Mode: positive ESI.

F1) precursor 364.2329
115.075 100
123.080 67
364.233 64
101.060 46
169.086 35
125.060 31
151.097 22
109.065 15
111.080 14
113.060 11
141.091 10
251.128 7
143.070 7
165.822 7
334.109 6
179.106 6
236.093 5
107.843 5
Formula only (level 4): C17H30O7, [M+NH4]+. RT = 8.8 min.
Peaks:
  364.233 = C17H34NO7+ precursor
  251.128 = C14H19O4+
  179.106 = C11H15O2+
  169.086 = C9H13O3+
  151.097 = C6H15O4+
  143.070 = C7H11O3+
  141.091 = C8H13O2+
  125.060 = C7H9O2+
  115.075 = C6H11O2+
  113.060 = C6H9O2+
  111.080 = C7H11O+
  109.065 = C7H9O+
  101.060 = C5H9O2+

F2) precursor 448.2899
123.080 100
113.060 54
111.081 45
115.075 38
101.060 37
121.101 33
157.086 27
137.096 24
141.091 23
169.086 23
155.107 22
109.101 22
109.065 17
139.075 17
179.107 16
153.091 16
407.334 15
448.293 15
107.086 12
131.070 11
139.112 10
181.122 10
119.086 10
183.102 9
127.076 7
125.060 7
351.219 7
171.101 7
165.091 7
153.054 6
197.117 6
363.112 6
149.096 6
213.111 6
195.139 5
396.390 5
C22H42NO8+; most likely C22H38O8 as [M+NH4]+. No structure assigned. RT = 9.2 min.
Peaks:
  448.293 = C22H42NO8+ precursor
  197.117 = C11H17O3+
  195.139 = C12H19O2+
  183.102 = C10H15O3+
  181.122 = C11H17O2+
  179.107 = C11H15O2+
  171.101 = C9H15O3+
  169.086 = C9H13O3+
  165.091 = C10H13O2+
  157.086 = C8H13O3+
  155.107 = C9H15O2+
  153.091 = C9H13O2+
  153.054 = C8H9O3+
  149.096 = C10H13O+
  141.091 = C8H13O2+
  139.112 = C9H15O+
  139.075 = C8H11O2+
  137.096 = C9H13O+
  131.070 = C6H11O3+
  127.076 = C7H11O2+
  125.060 = C7H9O2+
  121.101 = C9H13+
  119.086 = C9H11+
  115.075 = C6H11O2+
  113.060 = C6H9O2+
  111.081 = C7H11O+
  109.101 = C8H13+
  109.065 = C7H9O+
  107.086 = C8H11+
  101.060 = C5H9O2+

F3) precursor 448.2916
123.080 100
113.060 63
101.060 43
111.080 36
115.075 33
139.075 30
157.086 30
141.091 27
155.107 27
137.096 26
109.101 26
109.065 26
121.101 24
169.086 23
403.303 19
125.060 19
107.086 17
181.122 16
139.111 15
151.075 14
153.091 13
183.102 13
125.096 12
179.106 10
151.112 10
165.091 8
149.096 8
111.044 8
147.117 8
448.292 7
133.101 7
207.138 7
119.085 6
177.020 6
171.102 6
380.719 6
C22H42NO8+; most likely C22H38O8 as [M+NH4]+. No structure assigned. RT = 8.7 min.
Peaks:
  448.292 = C22H42NO8+ precursor
  207.138 = C13H19O2+
  183.102 = C10H15O3+
  181.122 = C11H17O2+
  179.106 = C11H15O2+
  171.102 = C9H15O3+
  169.086 = C9H13O3+
  165.091 = C10H13O2+
  157.086 = C8H13O3+
  155.107 = C9H15O2+
  153.091 = C9H13O2+
  151.112 = C10H15O+
  151.075 = C9H11O2+
  149.096 = C10H13O+
  147.117 = C11H15+
  141.091 = C8H13O2+
  139.111 = C9H15O+
  139.075 = C8H11O2+
  137.096 = C9H13O+
  133.101 = C10H13+
  125.096 = C8H13O+
  125.060 = C7H9O2+
  121.101 = C9H13+
  119.085 = C9H11+
  115.075 = C6H11O2+
  113.060 = C6H9O2+
  111.080 = C7H11O+
  111.044 = C6H7O2+
  109.101 = C8H13+
  109.065 = C7H9O+
  107.086 = C8H11+
  101.060 = C5H9O2+

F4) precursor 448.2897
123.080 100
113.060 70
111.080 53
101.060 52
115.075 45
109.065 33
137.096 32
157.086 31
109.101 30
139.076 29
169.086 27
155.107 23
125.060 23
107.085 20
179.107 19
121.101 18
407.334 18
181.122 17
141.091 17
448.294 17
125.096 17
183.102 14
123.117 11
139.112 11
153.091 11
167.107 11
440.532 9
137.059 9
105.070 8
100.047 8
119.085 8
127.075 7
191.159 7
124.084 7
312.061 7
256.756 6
C22H42NO8+; most likely C22H38O8 as [M+NH4]+. No structure assigned. RT = 9.3 min.
Peaks:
  448.294 = C22H42NO8+ precursor
  183.102 = C10H15O3+
  181.122 = C11H17O2+
  179.107 = C11H15O2+
  169.086 = C9H13O3+
  167.107 = C10H15O2+
  157.086 = C8H13O3+
  155.107 = C9H15O2+
  153.091 = C9H13O2+
  141.091 = C8H13O2+
  139.112 = C9H15O+
  139.076 = C8H11O2+
  137.096 = C9H13O+
  137.059 = C8H9O2+
  127.075 = C7H11O2+
  125.096 = C8H13O+
  125.060 = C7H9O2+
  123.117 = C9H15+
  121.101 = C9H13+
  119.085 = C9H11+
  115.075 = C6H11O2+
  113.060 = C6H9O2+
  111.080 = C7H11O+
  109.101 = C8H13+
  109.065 = C7H9O+
  107.085 = C8H11+
  105.070 = C8H9+
  101.060 = C5H9O2+

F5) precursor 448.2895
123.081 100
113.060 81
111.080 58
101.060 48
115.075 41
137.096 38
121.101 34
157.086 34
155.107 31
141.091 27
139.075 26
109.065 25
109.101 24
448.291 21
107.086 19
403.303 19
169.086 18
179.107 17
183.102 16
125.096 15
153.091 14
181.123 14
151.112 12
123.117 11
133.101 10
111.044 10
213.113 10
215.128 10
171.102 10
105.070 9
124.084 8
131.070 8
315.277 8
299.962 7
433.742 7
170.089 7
C22H42NO8+; most likely C22H38O8 as [M+NH4]+. No structure assigned. RT = 8.7 min.
Peaks:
  448.291 = C22H42NO8+ precursor
  215.128 = C11H19O4+
  213.113 = C11H17O4+
  183.102 = C10H15O3+
  181.123 = C11H17O2+
  179.107 = C11H15O2+
  171.102 = C9H15O3+
  169.086 = C9H13O3+
  157.086 = C8H13O3+
  155.107 = C9H15O2+
  153.091 = C9H13O2+
  151.112 = C10H15O+
  141.091 = C8H13O2+
  139.075 = C8H11O2+
  137.096 = C9H13O+
  133.101 = C10H13+
  131.070 = C6H11O3+
  125.096 = C8H13O+
  123.117 = C9H15+
  121.101 = C9H13+
  115.075 = C6H11O2+
  113.060 = C6H9O2+
  111.080 = C7H11O+
  111.044 = C6H7O2+
  109.101 = C8H13+
  109.065 = C7H9O+
  107.086 = C8H11+
  105.070 = C8H9+
  101.060 = C5H9O2+

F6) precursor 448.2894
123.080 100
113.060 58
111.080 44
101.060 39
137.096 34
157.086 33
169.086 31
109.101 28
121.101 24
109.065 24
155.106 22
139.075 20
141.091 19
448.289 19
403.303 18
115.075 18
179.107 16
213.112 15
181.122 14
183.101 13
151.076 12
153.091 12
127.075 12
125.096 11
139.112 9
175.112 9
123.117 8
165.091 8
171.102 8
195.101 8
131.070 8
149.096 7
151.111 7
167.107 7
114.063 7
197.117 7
C22H42NO8+; most likely C22H38O8 as [M+NH4]+. No structure assigned. RT = 8.8 min.
Peaks:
  448.289 = C22H42NO8+ precursor
  213.112 = C11H17O4+
  197.117 = C11H17O3+
  195.101 = C11H15O3+
  183.101 = C10H15O3+
  181.122 = C11H17O2+
  179.107 = C11H15O2+
  175.112 = C12H15O+
  171.102 = C9H15O3+
  169.086 = C9H13O3+
  167.107 = C10H15O2+
  165.091 = C10H13O2+
  157.086 = C8H13O3+
  155.106 = C9H15O2+
  153.091 = C9H13O2+
  151.111 = C10H15O+
  151.076 = C9H11O2+
  149.096 = C10H13O+
  141.091 = C8H13O2+
  139.112 = C9H15O+
  139.075 = C8H11O2+
  137.096 = C9H13O+
  131.070 = C6H11O3+
  127.075 = C7H11O2+
  125.096 = C8H13O+
  123.117 = C9H15+
  121.101 = C9H13+
  115.075 = C6H11O2+
  113.060 = C6H9O2+
  111.080 = C7H11O+
  109.101 = C8H13+
  109.065 = C7H9O+
  101.060 = C5H9O2+

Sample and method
MS platform: Q Exactive
Method: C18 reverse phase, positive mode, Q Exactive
Run type: pooled QC
Project: Populus trees 153 microbial isolates
